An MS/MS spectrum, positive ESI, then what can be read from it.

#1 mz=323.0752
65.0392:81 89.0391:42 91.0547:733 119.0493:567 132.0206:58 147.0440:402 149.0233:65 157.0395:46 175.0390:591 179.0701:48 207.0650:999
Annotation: C15H15O8+; most likely C15H14O8 as [M+H]+. No structure assigned. Estimated probability 0.84. Retention 473 s.
Fragment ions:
- 65.0392 C5H5+
- 89.0391 C7H5+
- 91.0547 C7H7+
- 119.0493 C8H7O+
- 147.0440 C9H7O2+
- 149.0233 C8H5O3+
- 175.0390 C10H7O3+
- 179.0701 C10H11O3+
- 207.0650 C11H11O4+

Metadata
Organism or sample type: Arabidopsis thaliana
MS platform: Q Exactive
Extract: methanol-water (1:1)
Method: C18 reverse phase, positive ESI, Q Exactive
Setting: far-red enriched light
Material: leaves
Treatment: wounding
Time: 3 h after wounding
Genotype: sulfotransferase 2a mutant
Dataset: Athaliana WT mutant 0-6h positive mode
